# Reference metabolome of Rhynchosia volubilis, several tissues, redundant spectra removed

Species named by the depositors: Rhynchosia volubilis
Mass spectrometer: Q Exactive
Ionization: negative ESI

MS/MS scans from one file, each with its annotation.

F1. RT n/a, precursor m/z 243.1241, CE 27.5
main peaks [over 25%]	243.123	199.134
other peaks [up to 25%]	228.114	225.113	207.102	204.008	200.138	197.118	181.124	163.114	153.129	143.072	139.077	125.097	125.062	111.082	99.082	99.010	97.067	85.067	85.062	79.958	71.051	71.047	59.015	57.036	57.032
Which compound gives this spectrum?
Likely formula C12H20O5 ([M-H]-, ion C12H19O5-). Estimated probability 0.98.

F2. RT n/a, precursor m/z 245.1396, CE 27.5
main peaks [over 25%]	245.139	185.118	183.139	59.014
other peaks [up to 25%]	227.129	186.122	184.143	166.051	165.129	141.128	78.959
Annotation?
The ion is C12H21O5-. Class: Hydroxy acids and derivatives. Estimated probability 1.00.

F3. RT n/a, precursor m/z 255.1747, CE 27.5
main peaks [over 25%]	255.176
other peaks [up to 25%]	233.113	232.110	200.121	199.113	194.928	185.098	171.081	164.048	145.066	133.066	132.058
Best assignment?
Unassigned.

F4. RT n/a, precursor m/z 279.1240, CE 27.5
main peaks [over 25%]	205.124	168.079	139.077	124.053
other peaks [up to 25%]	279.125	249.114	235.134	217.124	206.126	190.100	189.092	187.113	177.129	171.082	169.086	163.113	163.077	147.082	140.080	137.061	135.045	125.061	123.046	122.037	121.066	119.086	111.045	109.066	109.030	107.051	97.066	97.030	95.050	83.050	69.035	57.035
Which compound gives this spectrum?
Likely formula C15H20O5 ([M-H]-, ion C15H19O5-). Estimated probability 1.00.
Structure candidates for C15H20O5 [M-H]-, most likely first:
Phaseic acid, CC(C=CC1(O)C2(C)COC1(C)CC(=O)C2)=CC(=O)O: 0.27
CC(C=CC12OCC1(O)CC(=O)CC2(C)C)=CC(=O)O: 0.04
something else: 0.69

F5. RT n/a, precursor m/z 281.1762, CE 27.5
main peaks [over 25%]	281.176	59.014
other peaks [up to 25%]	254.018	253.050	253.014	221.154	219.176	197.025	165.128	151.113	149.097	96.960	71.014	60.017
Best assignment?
Likely formula C16H26O4 ([M-H]-, ion C16H25O4-). Estimated probability 0.99.

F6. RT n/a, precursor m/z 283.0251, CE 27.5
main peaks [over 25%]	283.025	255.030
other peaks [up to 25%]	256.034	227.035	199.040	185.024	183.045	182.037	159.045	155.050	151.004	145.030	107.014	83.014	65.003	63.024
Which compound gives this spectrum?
The ion is C15H7O6-. Estimated probability 1.00.

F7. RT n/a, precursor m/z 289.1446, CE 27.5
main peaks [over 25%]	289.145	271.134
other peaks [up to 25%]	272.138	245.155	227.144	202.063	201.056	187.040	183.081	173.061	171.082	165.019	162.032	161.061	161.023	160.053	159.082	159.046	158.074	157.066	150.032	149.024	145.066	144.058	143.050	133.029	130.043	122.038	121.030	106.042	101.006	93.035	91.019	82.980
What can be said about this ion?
Likely formula C17H22O4 ([M-H]-, ion C17H21O4-). Class: Prenol lipids. Estimated probability 1.00.

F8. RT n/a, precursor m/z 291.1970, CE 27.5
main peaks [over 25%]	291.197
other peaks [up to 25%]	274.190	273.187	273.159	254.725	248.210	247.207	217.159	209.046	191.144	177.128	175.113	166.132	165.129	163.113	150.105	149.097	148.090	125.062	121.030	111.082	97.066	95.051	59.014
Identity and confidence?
Likely formula C18H28O3 ([M-H]-, ion C18H27O3-). Class: Fatty Acyls. Estimated probability 0.98.
Structure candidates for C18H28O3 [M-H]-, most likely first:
8-[3-oxo-2-[(E)-pent-2-enyl]cyclopenten-1-yl]octanoic acid, CCC=CCC1=C(CCCCCCCC(=O)O)CCC1=O: 0.28
10-OPDA, CCC=CCC1C=CC(=O)C1CCCCCCCC(=O)O: 0.12
CCCCC=CC1CCC(=O)C1CC=CCCCC(=O)O: 0.04
something else: 0.56

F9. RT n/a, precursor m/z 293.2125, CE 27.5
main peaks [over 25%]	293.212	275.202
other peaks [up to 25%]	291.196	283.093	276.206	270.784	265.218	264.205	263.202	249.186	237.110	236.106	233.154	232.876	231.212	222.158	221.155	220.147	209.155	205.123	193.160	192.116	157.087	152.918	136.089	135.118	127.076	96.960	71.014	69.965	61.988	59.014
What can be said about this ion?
The ion is C18H29O3-. Class: Fatty Acyls. Estimated probability 1.00.

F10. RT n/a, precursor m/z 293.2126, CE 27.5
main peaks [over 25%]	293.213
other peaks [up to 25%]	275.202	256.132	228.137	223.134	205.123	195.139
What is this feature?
The ion is C18H29O3-. Class: Fatty Acyls. Estimated probability 1.00.

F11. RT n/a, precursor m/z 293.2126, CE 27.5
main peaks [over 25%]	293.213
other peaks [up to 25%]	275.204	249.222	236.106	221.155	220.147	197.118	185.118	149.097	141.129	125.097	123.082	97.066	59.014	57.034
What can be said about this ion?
The ion is C18H29O3-. Class: Fatty Acyls. Estimated probability 1.00.

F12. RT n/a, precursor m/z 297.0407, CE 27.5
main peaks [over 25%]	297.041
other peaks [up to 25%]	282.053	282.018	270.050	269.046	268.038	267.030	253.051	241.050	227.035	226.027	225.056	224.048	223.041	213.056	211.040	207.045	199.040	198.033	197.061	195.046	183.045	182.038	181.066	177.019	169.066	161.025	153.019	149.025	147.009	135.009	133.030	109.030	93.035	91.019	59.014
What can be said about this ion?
Likely formula C16H10O6 ([M-H]-, ion C16H9O6-). Class: Isoflavonoids. Estimated probability 0.95.
